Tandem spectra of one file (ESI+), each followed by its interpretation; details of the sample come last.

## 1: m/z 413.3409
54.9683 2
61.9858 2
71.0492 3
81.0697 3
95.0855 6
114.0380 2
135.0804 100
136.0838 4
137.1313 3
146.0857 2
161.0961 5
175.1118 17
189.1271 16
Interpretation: The ion is C28H45O2+. Class: Prenol lipids. Eluted at 341 s.
Peak formulas, by exact mass: 95.0855 C7H11+ | 135.0804 C9H11O+ | 161.0961 C11H13O+ | 175.1118 C12H15O+ | 189.1271 C13H17O+

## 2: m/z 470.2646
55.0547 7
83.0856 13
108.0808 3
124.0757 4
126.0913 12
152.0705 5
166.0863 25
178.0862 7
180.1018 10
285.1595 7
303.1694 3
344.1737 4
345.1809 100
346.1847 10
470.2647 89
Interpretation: The ion is C26H36N3O5+. May be an in-source fragment. Eluted at 219 s.
Peak formulas, by exact mass: 55.0547 C4H7+ | 83.0856 C6H11+ | 124.0757 C7H10NO+ | 126.0913 C7H12NO+ | 152.0705 C8H10NO2+ | 166.0863 C9H12NO2+ | 178.0862 C10H12NO2+ | 180.1018 C10H14NO2+ | 285.1595 C17H21N2O2+ | 345.1809 C19H25N2O4+ | 470.2647 precursor

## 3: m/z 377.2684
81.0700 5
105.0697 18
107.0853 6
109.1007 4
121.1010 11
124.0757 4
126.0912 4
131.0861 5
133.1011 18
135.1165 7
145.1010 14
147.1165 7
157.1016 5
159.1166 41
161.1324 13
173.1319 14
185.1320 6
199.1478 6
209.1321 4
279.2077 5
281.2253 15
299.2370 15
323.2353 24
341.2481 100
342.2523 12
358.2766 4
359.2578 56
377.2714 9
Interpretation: Ion C23H37O4+, likely [M+H]+ of C23H36O4; structure open. Eluted at 259 s.
Peak formulas, by exact mass: 81.0700 C6H9+ | 105.0697 C8H9+ | 107.0853 C8H11+ | 109.1007 C8H13+ | 121.1010 C9H13+ | 131.0861 C10H11+ | 133.1011 C10H13+ | 135.1165 C10H15+ | 145.1010 C11H13+ | 147.1165 C11H15+ | 157.1016 C12H13+ | 159.1166 C12H15+ | 161.1324 C12H17+ | 173.1319 C13H17+ | 185.1320 C14H17+ | 199.1478 C15H19+ | 281.2253 C21H29+ (loss of C2H8O4) | 299.2370 C21H31O+ (loss of C2H6O3) | 341.2481 C23H33O2+ (loss of 2 H2O) | 359.2578 C23H35O3+ (loss of H2O) | 377.2714 precursor

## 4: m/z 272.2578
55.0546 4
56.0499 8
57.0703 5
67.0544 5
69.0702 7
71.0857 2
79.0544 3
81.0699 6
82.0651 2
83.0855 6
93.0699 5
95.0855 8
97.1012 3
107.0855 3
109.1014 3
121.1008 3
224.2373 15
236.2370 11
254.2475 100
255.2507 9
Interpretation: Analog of SPB 17:1;O2; mass difference -14.0157, -CH2. Formula C16H33NO2, [M+H]+. Most simply one CH2 fewer (demethylated form or lower homolog), position undetermined. The formula is firmer than the structure. Eluted at 313 s.
Peak formulas, by exact mass: 55.0546 C4H7+ | 56.0499 C3H6N+ | 57.0703 C4H9+ | 67.0544 C5H7+ | 69.0702 C5H9+ | 71.0857 C5H11+ | 79.0544 C6H7+ | 81.0699 C6H9+ | 82.0651 C5H8N+ | 83.0855 C6H11+ | 93.0699 C7H9+ | 95.0855 C7H11+ | 97.1012 C7H13+ | 107.0855 C8H11+ | 109.1014 C8H13+ | 121.1008 C9H13+ | 224.2373 C15H30N+ (loss of CH4O2) | 236.2370 C16H30N+ (loss of 2 H2O) | 254.2475 C16H32NO+ (loss of H2O)

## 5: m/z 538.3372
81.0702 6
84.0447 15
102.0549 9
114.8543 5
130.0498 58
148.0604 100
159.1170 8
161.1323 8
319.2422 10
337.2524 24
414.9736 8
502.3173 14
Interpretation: Ion C29H48NO8+, likely [M+H]+ of C29H47NO8; structure open. Class: Steroids and steroid derivatives. Eluted at 243 s.
Peak formulas, by exact mass: 81.0702 C6H9+ | 84.0447 C4H6NO+ | 102.0549 C4H8NO2+ | 130.0498 C5H8NO3+ | 148.0604 C5H10NO4+ | 159.1170 C12H15+ | 161.1323 C12H17+ | 502.3173 C29H44NO6+ (loss of 2 H2O)

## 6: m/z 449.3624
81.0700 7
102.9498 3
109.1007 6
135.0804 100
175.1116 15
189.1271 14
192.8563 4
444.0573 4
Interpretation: Tentative composition C28H49O4+. Eluted at 341 s.
Peak formulas, by exact mass: 81.0700 C6H9+ | 109.1007 C8H13+ | 135.0804 C9H11O+ | 175.1116 C12H15O+ | 189.1271 C13H17O+

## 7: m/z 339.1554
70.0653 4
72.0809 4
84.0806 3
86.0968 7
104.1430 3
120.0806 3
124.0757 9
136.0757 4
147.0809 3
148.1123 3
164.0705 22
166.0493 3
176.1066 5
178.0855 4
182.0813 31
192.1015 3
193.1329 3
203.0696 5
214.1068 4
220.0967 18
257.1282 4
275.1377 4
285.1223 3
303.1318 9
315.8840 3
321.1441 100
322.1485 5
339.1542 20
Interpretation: Tentative composition C16H23N2O6+. Another ion of the same compound would help confirm this. Eluted at 162 s.
Peak formulas, by exact mass: 86.0968 C5H12N+ | 124.0757 C7H10NO+ | 164.0705 C9H10NO2+ | 176.1066 C11H14NO+ | 178.0855 C10H12NO2+ | 182.0813 C9H12NO3+ | 203.0696 C12H11O3+ | 220.0967 C12H14NO3+ | 257.1282 C15H17N2O2+ (loss of CH6O4) | 321.1441 C16H21N2O5+ (loss of H2O) | 339.1542 precursor

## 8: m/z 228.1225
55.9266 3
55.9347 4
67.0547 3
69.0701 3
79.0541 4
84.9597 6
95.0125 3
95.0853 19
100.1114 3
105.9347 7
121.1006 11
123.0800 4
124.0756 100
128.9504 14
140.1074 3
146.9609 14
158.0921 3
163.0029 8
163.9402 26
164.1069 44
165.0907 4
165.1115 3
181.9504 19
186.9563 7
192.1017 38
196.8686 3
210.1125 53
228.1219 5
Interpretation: Tentative composition C11H18NO4+. Eluted at 175 s.
Peak formulas, by exact mass: 79.0541 C6H7+ | 95.0853 C7H11+ | 121.1006 C9H13+ | 123.0800 C8H11O+ | 124.0756 C7H10NO+ | 164.1069 C10H14NO+ (loss of CH2O2 + H2O) | 192.1017 C11H14NO2+ (loss of 2 H2O) | 210.1125 C11H16NO3+ (loss of H2O) | 228.1219 precursor

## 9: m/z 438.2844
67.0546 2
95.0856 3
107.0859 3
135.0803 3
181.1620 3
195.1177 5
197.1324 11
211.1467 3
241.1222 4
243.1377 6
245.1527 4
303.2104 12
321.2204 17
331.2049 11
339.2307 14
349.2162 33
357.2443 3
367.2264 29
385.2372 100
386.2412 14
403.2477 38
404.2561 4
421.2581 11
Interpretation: Ion C24H40NO6+, likely [M+NH4]+ of C24H36O6; structure open. Class: Steroids and steroid derivatives. Eluted at 253 s.
Peak formulas, by exact mass: 195.1177 C15H15+ | 197.1324 C15H17+ | 303.2104 C23H27+ | 321.2204 C23H29O+ | 339.2307 C23H31O2+ (loss of CH9NO4) | 349.2162 C24H29O2+ (loss of H11NO4) | 367.2264 C24H31O3+ (loss of H9NO3) | 385.2372 C24H33O4+ (loss of 2 H2O + NH3) | 403.2477 C24H35O5+ (loss of H2O + NH3) | 421.2581 C24H37O6+ (loss of NH3)

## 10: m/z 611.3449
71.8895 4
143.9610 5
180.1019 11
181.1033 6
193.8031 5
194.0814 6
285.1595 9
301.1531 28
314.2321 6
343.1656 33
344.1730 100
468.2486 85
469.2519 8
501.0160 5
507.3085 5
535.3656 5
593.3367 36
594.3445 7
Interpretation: Ion C33H47N4O7+, likely [M+H]+ of C33H46N4O7; structure open. Class: Tetrapyrroles and derivatives. Eluted at 223 s.
Peak formulas, by exact mass: 180.1019 C10H14NO2+ | 194.0814 C10H12NO3+ | 285.1595 C17H21N2O2+ | 301.1531 C14H23NO6+• | 314.2321 C17H32NO4+ | 343.1656 C19H23N2O4+ | 344.1730 C19H24N2O4+• | 468.2486 C26H34N3O5+

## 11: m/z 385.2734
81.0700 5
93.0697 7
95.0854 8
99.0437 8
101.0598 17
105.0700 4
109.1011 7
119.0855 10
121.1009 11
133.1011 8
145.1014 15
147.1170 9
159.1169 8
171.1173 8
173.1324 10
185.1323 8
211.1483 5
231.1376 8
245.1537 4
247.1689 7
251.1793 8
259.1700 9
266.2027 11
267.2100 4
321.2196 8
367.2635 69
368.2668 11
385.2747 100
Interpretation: The ion is C25H37O3+. Class: Steroids and steroid derivatives. Eluted at 302 s.
Peak formulas, by exact mass: 81.0700 C6H9+ | 93.0697 C7H9+ | 95.0854 C7H11+ | 99.0437 C5H7O2+ | 101.0598 C5H9O2+ | 105.0700 C8H9+ | 109.1011 C8H13+ | 119.0855 C9H11+ | 121.1009 C9H13+ | 133.1011 C10H13+ | 145.1014 C11H13+ | 147.1170 C11H15+ | 159.1169 C12H15+ | 171.1173 C13H15+ | 173.1324 C13H17+ | 185.1323 C14H17+ | 211.1483 C16H19+ | 231.1376 C15H19O2+ | 245.1537 C16H21O2+ | 247.1689 C16H23O2+ | 251.1793 C19H23+ | 259.1700 C17H23O2+ | 266.2027 C20H26+• | 267.2100 C20H27+ | 367.2635 C25H35O2+ (loss of H2O) | 385.2747 precursor

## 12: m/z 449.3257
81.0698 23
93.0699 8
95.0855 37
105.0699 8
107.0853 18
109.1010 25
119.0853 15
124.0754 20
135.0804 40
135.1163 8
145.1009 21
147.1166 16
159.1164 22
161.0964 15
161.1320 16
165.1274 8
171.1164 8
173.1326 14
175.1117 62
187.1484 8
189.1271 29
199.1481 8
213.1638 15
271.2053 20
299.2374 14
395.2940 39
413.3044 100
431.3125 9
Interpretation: Level 3: related to the [M+H-H2O]+ ion of cholic acid, CC(CCC(=O)O)C1CCC2C3C(O)CC4CC(O)CCC4(C)C3CC(O)C12C, with +C3H6O (+58.0419 Da). Ion formula C27H45O5+. Treat the relationship as a lead only. Eluted at 321 s.
Peak formulas, by exact mass: 81.0698 C6H9+ | 93.0699 C7H9+ | 95.0855 C7H11+ | 105.0699 C8H9+ | 107.0853 C8H11+ | 109.1010 C8H13+ | 119.0853 C9H11+ | 135.1163 C10H15+ | 145.1009 C11H13+ | 147.1166 C11H15+ | 159.1164 C12H15+ | 161.1320 C12H17+ | 165.1274 C11H17O+ | 171.1164 C13H15+ | 173.1326 C13H17+ | 175.1117 C12H15O+ | 187.1484 C14H19+ | 189.1271 C13H17O+ | 199.1481 C15H19+ | 213.1638 C16H21+ | 271.2053 C19H27O+ | 299.2374 C21H31O+ | 395.2940 C27H39O2+ (loss of 3 H2O) | 413.3044 C27H41O3+ (loss of 2 H2O)

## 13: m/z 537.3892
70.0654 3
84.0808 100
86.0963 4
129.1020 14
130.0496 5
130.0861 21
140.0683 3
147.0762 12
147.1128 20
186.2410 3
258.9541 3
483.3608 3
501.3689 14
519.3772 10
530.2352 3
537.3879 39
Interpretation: Ion C30H53N2O6+, likely [M+H]+ of C30H52N2O6; structure open. Class: Steroids and steroid derivatives. Eluted at 223 s.
Peak formulas, by exact mass: 84.0808 C5H10N+ | 129.1020 C6H13N2O+ | 130.0496 C5H8NO3+ | 130.0861 C6H12NO2+ | 147.0762 C5H11N2O3+ | 147.1128 C6H15N2O2+ | 501.3689 C30H49N2O4+ (loss of 2 H2O) | 519.3772 C30H51N2O5+ (loss of H2O) | 537.3879 precursor

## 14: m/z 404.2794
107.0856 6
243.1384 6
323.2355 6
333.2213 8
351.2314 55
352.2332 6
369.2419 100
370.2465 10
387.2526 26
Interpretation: The ion is C24H38NO4+. Class: Steroids and steroid derivatives. Eluted at 328 s.
Peak formulas, by exact mass: 107.0856 C8H11+ | 243.1384 C16H19O2+ | 323.2355 C23H31O+ (loss of CH7NO3) | 333.2213 C24H29O+ (loss of H9NO3) | 351.2314 C24H31O2+ (loss of 2 H2O + NH3) | 369.2419 C24H33O3+ (loss of H2O + NH3) | 387.2526 C24H35O4+ (loss of NH3)

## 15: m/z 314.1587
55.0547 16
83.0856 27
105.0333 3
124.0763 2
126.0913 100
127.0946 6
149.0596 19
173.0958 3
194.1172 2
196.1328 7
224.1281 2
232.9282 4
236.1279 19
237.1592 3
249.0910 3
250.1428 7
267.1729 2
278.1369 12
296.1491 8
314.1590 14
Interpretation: The ion is C15H24NO6+. Class: Carboxylic acids and derivatives. Eluted at 200 s.
Peak formulas, by exact mass: 55.0547 C4H7+ | 83.0856 C6H11+ | 126.0913 C7H12NO+ | 149.0596 C9H9O2+ | 196.1328 C11H18NO2+ | 236.1279 C13H18NO3+ (loss of C2H6O3) | 250.1428 C14H20NO3+ (loss of CH2O2 + H2O) | 296.1491 C15H22NO5+ (loss of H2O) | 314.1590 precursor

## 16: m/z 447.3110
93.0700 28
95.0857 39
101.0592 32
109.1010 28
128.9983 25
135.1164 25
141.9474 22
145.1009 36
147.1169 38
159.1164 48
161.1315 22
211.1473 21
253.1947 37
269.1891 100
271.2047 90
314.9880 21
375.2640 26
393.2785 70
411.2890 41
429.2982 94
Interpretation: The ion is C27H43O5+. Eluted at 258 s.
Peak formulas, by exact mass: 93.0700 C7H9+ | 95.0857 C7H11+ | 101.0592 C5H9O2+ | 109.1010 C8H13+ | 135.1164 C10H15+ | 145.1009 C11H13+ | 147.1169 C11H15+ | 159.1164 C12H15+ | 161.1315 C12H17+ | 211.1473 C16H19+ | 253.1947 C19H25+ | 269.1891 C19H25O+ | 271.2047 C19H27O+ | 393.2785 C27H37O2+ (loss of 3 H2O) | 411.2890 C27H39O3+ (loss of 2 H2O) | 429.2982 C27H41O4+ (loss of H2O)

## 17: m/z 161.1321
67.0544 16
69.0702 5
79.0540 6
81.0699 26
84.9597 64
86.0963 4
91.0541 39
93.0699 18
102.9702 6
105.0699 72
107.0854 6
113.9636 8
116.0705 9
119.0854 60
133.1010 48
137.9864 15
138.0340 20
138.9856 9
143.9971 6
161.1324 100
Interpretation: The ion is C12H17+. Eluted at 310 s.
Possible structures for C12H18O [M+H-H2O]+ (probability): CC1(C)C2CC=C(C3(O)CC3)C1C2 (0.06) | 2-ethenyl-6-ethylidenebicyclo[2.2.2]octan-2-ol, C=CC1(O)CC2CCC1C(=CC)C2 (0.06) | other (0.88)
Peak formulas, by exact mass: 67.0544 C5H7+ (loss of C7H10) | 69.0702 C5H9+ (loss of C7H8) | 79.0540 C6H7+ (loss of C6H10) | 81.0699 C6H9+ (loss of C6H8) | 91.0541 C7H7+ (loss of C5H10) | 93.0699 C7H9+ (loss of C5H8) | 105.0699 C8H9+ (loss of C4H8) | 107.0854 C8H11+ (loss of C4H6) | 119.0854 C9H11+ (loss of C3H6) | 133.1010 C10H13+ (loss of C2H4) | 161.1324 precursor

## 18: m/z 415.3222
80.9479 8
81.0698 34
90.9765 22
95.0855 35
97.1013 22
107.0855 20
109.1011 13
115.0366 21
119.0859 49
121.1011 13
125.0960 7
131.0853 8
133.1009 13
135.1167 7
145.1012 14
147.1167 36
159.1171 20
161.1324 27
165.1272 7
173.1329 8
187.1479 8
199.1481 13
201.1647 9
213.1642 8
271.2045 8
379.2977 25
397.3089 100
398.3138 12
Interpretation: Level 3: related to the [M+H-2H2O]+ ion of Muricholic acid, CC(CCC(=O)O)C1CCC2C3C(O)C(O)C4CC(O)CCC4(C)C3CCC12C, with +C3H6 (+42.0470 Da). That gives C27H43O3+. The link is tentative. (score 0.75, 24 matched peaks). Eluted at 378 s.
Peak formulas, by exact mass: 81.0698 C6H9+ | 95.0855 C7H11+ | 97.1013 C7H13+ | 107.0855 C8H11+ | 109.1011 C8H13+ | 119.0859 C9H11+ | 121.1011 C9H13+ | 131.0853 C10H11+ | 133.1009 C10H13+ | 135.1167 C10H15+ | 145.1012 C11H13+ | 147.1167 C11H15+ | 159.1171 C12H15+ | 161.1324 C12H17+ | 165.1272 C11H17O+ | 173.1329 C13H17+ | 187.1479 C14H19+ | 199.1481 C15H19+ | 213.1642 C16H21+ | 397.3089 C27H41O2+ (loss of H2O)

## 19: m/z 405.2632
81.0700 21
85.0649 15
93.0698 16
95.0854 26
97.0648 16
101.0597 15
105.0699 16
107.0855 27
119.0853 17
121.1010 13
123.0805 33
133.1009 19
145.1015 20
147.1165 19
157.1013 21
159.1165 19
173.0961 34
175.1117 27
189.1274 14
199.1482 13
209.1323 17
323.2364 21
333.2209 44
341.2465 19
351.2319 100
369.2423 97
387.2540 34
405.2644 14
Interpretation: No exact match. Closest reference: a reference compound, CC(CCC(=O)O)C1CCC2C3C(=O)C(O)C4CC(O)CCC4(C)C3CCC12C ([M+H]+ 407.2792), shifted by -2.0157 (-H2). Ion C24H37O5+, neutral C24H36O5. The scaffold is a hypothesis. Eluted at 279 s.
Peak formulas, by exact mass: 81.0700 C6H9+ | 93.0698 C7H9+ | 95.0854 C7H11+ | 105.0699 C8H9+ | 107.0855 C8H11+ | 119.0853 C9H11+ | 121.1010 C9H13+ | 123.0805 C8H11O+ | 133.1009 C10H13+ | 145.1015 C11H13+ | 147.1165 C11H15+ | 157.1013 C12H13+ | 159.1165 C12H15+ | 173.0961 C12H13O+ | 175.1117 C12H15O+ | 199.1482 C15H19+ | 209.1323 C16H17+ | 323.2364 C23H31O+ (loss of CH6O4) | 333.2209 C24H29O+ (loss of H8O4) | 341.2465 C23H33O2+ (loss of CH2O2 + H2O) | 351.2319 C24H31O2+ (loss of 3 H2O) | 369.2423 C24H33O3+ (loss of 2 H2O) | 387.2540 C24H35O4+ (loss of H2O) | 405.2644 precursor

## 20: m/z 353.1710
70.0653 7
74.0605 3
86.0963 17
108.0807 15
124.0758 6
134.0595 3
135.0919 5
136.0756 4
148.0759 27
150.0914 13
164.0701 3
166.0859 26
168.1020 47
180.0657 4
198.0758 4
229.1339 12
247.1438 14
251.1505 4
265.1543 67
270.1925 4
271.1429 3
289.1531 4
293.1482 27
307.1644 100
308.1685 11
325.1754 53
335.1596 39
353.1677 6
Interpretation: Formula only (level 4): C17H24N2O6, [M+H]+. Eluted at 161 s.
Peak formulas, by exact mass: 70.0653 C4H8N+ | 86.0963 C5H12N+ | 108.0807 C7H10N+ | 124.0758 C7H10NO+ | 135.0919 C8H11N2+ | 136.0756 C8H10NO+ | 148.0759 C9H10NO+ | 150.0914 C9H12NO+ | 166.0859 C9H12NO2+ | 168.1020 C9H14NO2+ | 180.0657 C9H10NO3+ | 198.0758 C9H12NO4+ | 229.1339 C14H17N2O+ | 247.1438 C14H19N2O2+ | 265.1543 C14H21N2O3+ (loss of C3H4O3) | 307.1644 C16H23N2O4+ (loss of CH2O2) | 325.1754 C16H25N2O5+ (loss of CO) | 335.1596 C17H23N2O5+ (loss of H2O) | 353.1677 precursor

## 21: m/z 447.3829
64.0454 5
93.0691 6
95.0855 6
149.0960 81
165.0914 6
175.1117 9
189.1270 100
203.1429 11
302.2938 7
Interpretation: Ion C29H51O3+, likely [M+H]+ of C29H50O3; structure open. Eluted at 375 s.
Possible structures for C29H50O3 [M+H]+ (probability): Tocopherylquinone, CC1=C(C)C(=O)C(CCC(C)(O)CCCC(C)CCCC(C)CCCC(C)C)=C(C)C1=O (0.30) | Cc1c(C)c2c(c(C)c1O)CCC(C)(CCCC(C)CCCC(C)CCCC(C)(C)O)O2 (0.08) | Cc1c(C)c2c(c(C)c1O)CCC(C)(CCCC(C)CCCC(C)CCC(O)C(C)C)O2 (0.03) | Cc1cc(C)c2c(c1C)OC(C)(CCCC(C)CCCC(C)(O)CCCC(C)(C)O)CC2 (in silico) (0.03) | other (0.56)
Peak formulas, by exact mass: 93.0691 C7H9+ | 95.0855 C7H11+ | 149.0960 C10H13O+ | 165.0914 C10H13O2+ | 175.1117 C12H15O+ | 189.1270 C13H17O+ | 203.1429 C14H19O+

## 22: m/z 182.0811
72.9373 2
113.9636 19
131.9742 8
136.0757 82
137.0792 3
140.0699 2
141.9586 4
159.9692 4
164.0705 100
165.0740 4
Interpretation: Ion C9H12NO3+, likely [M+H]+ of C9H11NO3; structure open. Eluted at 188 s.
Peak formulas, by exact mass: 136.0757 C8H10NO+ (loss of CH2O2) | 164.0705 C9H10NO2+ (loss of H2O)

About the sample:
Source: Mus musculus
MS platform: Q Exactive
Preparation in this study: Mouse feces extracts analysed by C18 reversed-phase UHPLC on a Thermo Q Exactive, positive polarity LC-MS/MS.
Genotype: wild type
Material: feces
Medium: low-fat diet
Project: SEED - Fpr1
